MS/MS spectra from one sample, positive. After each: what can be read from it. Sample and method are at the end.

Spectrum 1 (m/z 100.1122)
strong (>30%): 44.0500 [C2H6N+] 72.0815 [C4H10N+]
medium (5-30%): 58.0296 55.0544 [C4H7+] 72.9376 100.1117 [C6H14N+ (precursor)] 69.0328 55.9346 41.0396 83.0851 [C6H11+] 56.0495 [C3H6N+]
weak (<5%): 42.0335 [C2H4N+] 72.0428 71.9287
Annotation: C6H14N+; most likely C6H13N as [M+H]+. No structure assigned.
Chance of each structure for C6H13N [M+H]+: 13% CC1CCCCN1; 6% Cyclohexylamine, NC1CCCCC1; 3% 2,5-dimethylpyrrolidine, CC1CCC(C)N1; 78% not listed

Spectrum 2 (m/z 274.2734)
strong (>30%): 274.2734 [C16H36NO2+ (precursor)]
medium (5-30%): 57.0699 [C4H9+] 88.0749 [C4H10NO+] 168.8667 256.2604 43.0539 [C3H7+] 102.0910 [C5H12NO+] 118.0622 44.0495 [C2H6N+] 211.8739
weak (<5%): 151.8663 76.9974 166.8750 199.9207
Annotation: C16H36NO2+; most likely C16H35NO2 as [M+H]+. No structure assigned.
Chance of each structure: 39% Lauryldiethanolamine, CCCCCCCCCCCCN(CCO)CCO as [M+H]+; 7% Palmitic acid, CCCCCCCCCCCCCCCC(=O)O as [M+NH4]+; 54% not listed

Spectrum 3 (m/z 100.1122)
strong (>30%): 44.0500 [C2H6N+] 55.0546 [C4H7+] 72.0809 [C4H10N+] 58.0289 100.1121 [C6H14N+ (precursor)]
medium (5-30%): 72.9370 69.0337 83.0868 71.9283 58.0656 [C3H8N+] 70.0644 [C4H8N+]
weak (<5%): 41.0387 [C3H5+] 43.0180
Annotation: C6H14N+; most likely C6H13N as [M+H]+. No structure assigned.
Chance of each structure for C6H13N [M+H]+: 13% CC1CCCCN1; 6% Cyclohexylamine, NC1CCCCC1; 3% 2,5-dimethylpyrrolidine, CC1CCC(C)N1; 78% not listed

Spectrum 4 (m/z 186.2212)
strong (>30%): 186.2199 [C12H28N+ (precursor)] 130.1579 [C8H20N+ (*N(CCCC)CCCC)] 57.0700 [C4H9+ (*CCCC)]
medium (5-30%): 41.0388 74.0965 [C4H12N+]
weak (<5%): 128.1441
Annotation: Tributylamine, C12H27N, [M+H]+, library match (level 2). SMILES CCCCN(CCCC)CCCC. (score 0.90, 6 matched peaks).

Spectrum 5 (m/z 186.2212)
strong (>30%): 186.2207 [C12H28N+ (precursor)] 130.1589 [C8H20N+ (*N(CCCC)CCCC)]
medium (5-30%): 57.0700 [C4H9+ (*CCCC)] 74.0962 [C4H12N+] 41.0392
weak (<5%): 128.1439 [C8H18N+ (*N(CCCC)CCCC)] 44.0500 86.0982 125.8700 58.0653
Annotation: Putatively Tributylamine (C12H27N, [M+H]+): C(C)CCN(CCCC)CCCC. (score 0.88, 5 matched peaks).

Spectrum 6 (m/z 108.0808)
strong (>30%): 108.0805 [C7H10N+ (precursor)]
medium (5-30%): 41.0388 [C3H5+] 65.0389 [C5H5+] 67.0545 [C5H7+] 92.0490 [C6H6N+] 80.0490 [C5H6N+]
weak (<5%): 91.0530 93.0576 [C6H7N+•] 81.0582 42.0330 [C2H4N+]
Annotation: Neutral formula C7H9N ([M+H]+); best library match 2,6-Dimethylpyridine, SMILES Cc1cccc(C)n1. (Organoheterocyclic compounds / Pyridines and derivatives). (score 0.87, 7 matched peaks).

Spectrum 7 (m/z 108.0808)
strong (>30%): 108.0801 [C7H10N+ (precursor)]
medium (5-30%): 41.0387 [C3H5+] 67.0543 [C5H7+] 92.0491 [C6H6N+] 65.0376 [C5H5+] 93.0571 [C6H7N+•] 80.0489 [C5H6N+]
weak (<5%): 93.0212 53.0386 79.0526
Annotation: [M+H]+, C7H9N, Cc1cccc(C)n1, 2,6-Dimethylpyridine [level 2]. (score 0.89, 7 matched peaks).

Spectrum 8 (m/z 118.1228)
strong (>30%): 44.0500 [C2H6N+] 72.0808 [C4H10N+] 100.1118 [C6H14N+] 45.0339 [C2H5O+] 74.0967 [C4H12N+]
medium (5-30%): 118.1222 [C6H16NO+ (precursor)] 58.0656 [C3H8N+] 46.0654 [C2H8N+] 59.0730
Annotation: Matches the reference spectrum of N,N-Diethylethanolamine. Formula C6H15NO, ion [M+H]+, structure CCN(CC)CCO. (Organonitrogen compounds). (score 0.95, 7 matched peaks).

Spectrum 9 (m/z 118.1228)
strong (>30%): 44.0499 [C2H6N+] 72.0809 [C4H10N+] 45.0340 [C2H5O+] 100.1117 [C6H14N+]
medium (5-30%): 118.1222 [C6H16NO+ (precursor)] 74.0966 [C4H12N+] 58.0658 [C3H8N+] 59.0732 46.0650 [C2H8N+]
weak (<5%): 42.0338 70.0645 [C4H8N+] 90.0908
Annotation: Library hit: N,N-Diethylethanolamine; C6H15NO; [M+H]+; C(C)N(CC)CCO. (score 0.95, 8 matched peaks).

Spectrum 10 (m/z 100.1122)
strong (>30%): 44.0502 [C2H6N+] 72.0809 [C4H10N+] 55.0539 [C4H7+] 58.0288
medium (5-30%): 100.1115 71.9286 98.0593 41.0388 [C3H5+] 72.9373 56.0493 [C3H6N+] 57.0574 69.0325 55.9352 83.0848 [C6H11+]
Annotation: C6H14N+; most likely C6H13N as [M+H]+. No structure assigned.
Chance of each structure for C6H13N [M+H]+: 13% CC1CCCCN1; 6% Cyclohexylamine, NC1CCCCC1; 3% 2,5-dimethylpyrrolidine, CC1CCC(C)N1; 78% not listed

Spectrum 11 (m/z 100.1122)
strong (>30%): 44.0501 [C2H6N+] 72.0809 [C4H10N+] 58.0290 100.1121 [C6H14N+ (precursor)]
medium (5-30%): 55.0542 [C4H7+] 69.0324 56.0499 [C3H6N+] 71.9289 70.0651 [C4H8N+] 72.9368
weak (<5%): 43.0551 [C3H7+] 41.0398 85.0882 67.9370
Annotation: C6H14N+; most likely C6H13N as [M+H]+. No structure assigned.
Chance of each structure for C6H13N [M+H]+: 13% CC1CCCCN1; 6% Cyclohexylamine, NC1CCCCC1; 3% 2,5-dimethylpyrrolidine, CC1CCC(C)N1; 78% not listed

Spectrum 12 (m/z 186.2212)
strong (>30%): 186.2206 [C12H28N+ (precursor)] 130.1584 [C8H20N+ (*N(CCCC)CCCC)] 57.0699 [C4H9+ (*CCCC)]
medium (5-30%): 74.0961 [C4H12N+] 41.0386 128.1415
weak (<5%): 44.0493 72.0801 [C4H10N+]
Annotation: Tributylamine, C12H27N, [M+H]+, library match (level 2). SMILES CCCCN(CCCC)CCCC. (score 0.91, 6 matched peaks).

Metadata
Organism: Homo sapiens
MS platform: 6545 Q-TOF LC/MS
Dataset: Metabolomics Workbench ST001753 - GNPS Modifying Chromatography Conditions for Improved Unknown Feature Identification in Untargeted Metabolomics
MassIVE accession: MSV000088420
